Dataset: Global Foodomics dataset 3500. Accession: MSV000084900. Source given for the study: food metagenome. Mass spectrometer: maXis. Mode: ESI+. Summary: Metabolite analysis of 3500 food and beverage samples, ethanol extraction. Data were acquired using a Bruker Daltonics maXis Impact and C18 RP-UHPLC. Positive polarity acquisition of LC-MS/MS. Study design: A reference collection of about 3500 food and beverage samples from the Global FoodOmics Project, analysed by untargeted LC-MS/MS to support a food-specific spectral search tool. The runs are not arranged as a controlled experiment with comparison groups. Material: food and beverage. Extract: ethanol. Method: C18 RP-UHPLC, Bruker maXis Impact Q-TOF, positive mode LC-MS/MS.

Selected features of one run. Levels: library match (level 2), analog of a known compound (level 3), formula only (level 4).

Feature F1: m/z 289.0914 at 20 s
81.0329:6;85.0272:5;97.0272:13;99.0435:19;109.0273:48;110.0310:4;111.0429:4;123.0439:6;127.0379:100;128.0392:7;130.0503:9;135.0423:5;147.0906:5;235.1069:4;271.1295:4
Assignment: Ion formula C12H17O8+; adduct and structure open.
Fragment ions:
  135.0423: C8H7O2+
  127.0379: C6H7O3+
  123.0439: C7H7O2+
  111.0429: C6H7O2+
  109.0273: C6H5O2+
  99.0435: C5H7O2+
  97.0272: C5H5O2+
  85.0272: C4H5O2+
  81.0329: C5H5O+

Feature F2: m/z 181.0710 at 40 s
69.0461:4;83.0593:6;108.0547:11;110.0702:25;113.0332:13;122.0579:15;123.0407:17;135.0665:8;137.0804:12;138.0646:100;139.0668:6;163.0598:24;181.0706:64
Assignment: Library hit: Theobromine; C7H8N4O2; [M+H]+; Cn1cnc2c1c(=O)[nH]c(=O)n2C.
Fragment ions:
  181.0706: precursor
  163.0598: C7H7N4O+
  138.0646: C6H8N3O+
  137.0804: C6H9N4+
  135.0665: C6H7N4+
  123.0407: C5H5N3O+•
  113.0332: C4H5N2O2+
  110.0702: C5H8N3+
  108.0547: C5H6N3+
  83.0593: C4H7N2+

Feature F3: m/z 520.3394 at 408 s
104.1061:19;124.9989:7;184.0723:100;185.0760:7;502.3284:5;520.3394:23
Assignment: [M+H]+ of LPC 18:2, C26H50NO7P (rule-based lipid annotation).
Fragment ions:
  520.3394: precursor
  502.3284: C26H49NO6P+
  184.0723: C5H15NO4P+
  124.9989: C2H6O4P+
  104.1061: C5H14NO+

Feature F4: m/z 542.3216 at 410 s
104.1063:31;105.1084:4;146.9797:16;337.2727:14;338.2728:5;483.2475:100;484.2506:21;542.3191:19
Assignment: Ion C26H50NNaO7P+, likely [M+Na]+ of C26H50NO7P; structure open. Likely class: Glycerophospholipids.
Fragment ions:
  542.3191: precursor
  483.2475: C23H41NaO7P+
  337.2727: C21H37O3+
  146.9797: C2H5NaO4P+
  104.1063: C5H14NO+

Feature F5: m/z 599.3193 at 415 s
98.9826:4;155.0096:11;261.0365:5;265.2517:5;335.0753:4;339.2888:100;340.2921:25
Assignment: Ion C27H52O12P+, likely [M+H]+ of C27H51O12P; structure open.
Fragment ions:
  339.2888: C21H39O3+
  265.2517: C18H33O+
  155.0096: C3H8O5P+
  98.9826: H4O4P+

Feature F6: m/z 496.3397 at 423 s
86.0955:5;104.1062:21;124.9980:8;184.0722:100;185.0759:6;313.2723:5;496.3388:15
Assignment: Level 3: LPC 16:0 | C24H50NO7P | [M+H]+.
Fragment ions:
  496.3388: precursor
  313.2723: C19H37O3+
  184.0722: C5H15NO4P+
  124.9980: C2H6O4P+
  104.1062: C5H14NO+
  86.0955: C5H12N+

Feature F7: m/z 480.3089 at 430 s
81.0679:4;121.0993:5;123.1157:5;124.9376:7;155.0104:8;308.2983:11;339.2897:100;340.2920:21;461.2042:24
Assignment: Fragments are those of a lysophosphatidylethanolamine. Mass fits LPE 18:1, C23H46NO7P, as [M+H]+. Double-bond position and branching are not determined.
Fragment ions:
  123.1157: C9H15+
  121.0993: C9H13+

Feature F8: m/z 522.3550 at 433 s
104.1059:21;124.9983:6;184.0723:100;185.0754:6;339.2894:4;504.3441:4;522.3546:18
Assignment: lysophosphatidylcholine; LPC 18:1; C26H52NO7P; [M+H]+.
Fragment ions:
  522.3546: precursor
  504.3441: C26H51NO6P+
  184.0723: C5H15NO4P+
  124.9983: C2H6O4P+
  104.1059: C5H14NO+

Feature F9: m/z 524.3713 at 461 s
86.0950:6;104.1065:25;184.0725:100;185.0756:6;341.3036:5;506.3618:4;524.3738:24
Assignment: Fragments are those of a lysophosphatidylcholine. Mass fits LPC 18:0, C26H54NO7P, as [M+H]+.
Fragment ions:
  341.3036: C21H41O3+
  184.0725: C5H15NO4P+
  104.1065: C5H14NO+
  86.0950: C5H12N+

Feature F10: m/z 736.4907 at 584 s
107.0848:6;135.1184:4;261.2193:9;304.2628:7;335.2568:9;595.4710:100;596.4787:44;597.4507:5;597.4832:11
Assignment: Level 3: PE 36:6 | C41H70NO8P | [M+H]+.
Fragment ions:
  597.4507: C38H61O5+
  596.4787: C35H67NO4P+
  595.4710: C39H63O4+
  335.2568: C21H35O3+
  304.2628: C20H34NO+
  261.2193: C18H29O+
  107.0848: C8H11+

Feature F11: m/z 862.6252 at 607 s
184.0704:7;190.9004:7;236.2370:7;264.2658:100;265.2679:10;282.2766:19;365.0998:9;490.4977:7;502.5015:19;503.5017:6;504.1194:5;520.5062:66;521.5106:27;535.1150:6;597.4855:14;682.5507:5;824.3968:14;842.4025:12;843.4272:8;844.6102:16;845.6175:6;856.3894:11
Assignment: [M+H]+ of C46H87NO13. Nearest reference: Hex2Cer 18:1;O2/16:0; the fit is partial. Double-bond positions are not determined.
Fragment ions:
  520.5062: C34H66NO2+
  490.4977: C33H64NO+
  282.2766: C18H36NO+
  264.2658: C18H34N+

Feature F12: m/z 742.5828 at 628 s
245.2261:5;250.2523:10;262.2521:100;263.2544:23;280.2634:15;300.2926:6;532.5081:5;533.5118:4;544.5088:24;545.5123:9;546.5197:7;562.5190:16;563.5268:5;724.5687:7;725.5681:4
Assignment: Ion C42H80NO9+, likely [M+H]+ of C42H79NO9; structure open.
Fragment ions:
  724.5687: C42H78NO8+
  562.5190: C36H68NO3+
  546.5197: C36H68NO2+
  544.5088: C36H66NO2+
  532.5081: C35H66NO2+
  280.2634: C18H34NO+
  262.2521: C18H32N+
  250.2523: C17H32N+
  245.2261: C18H29+
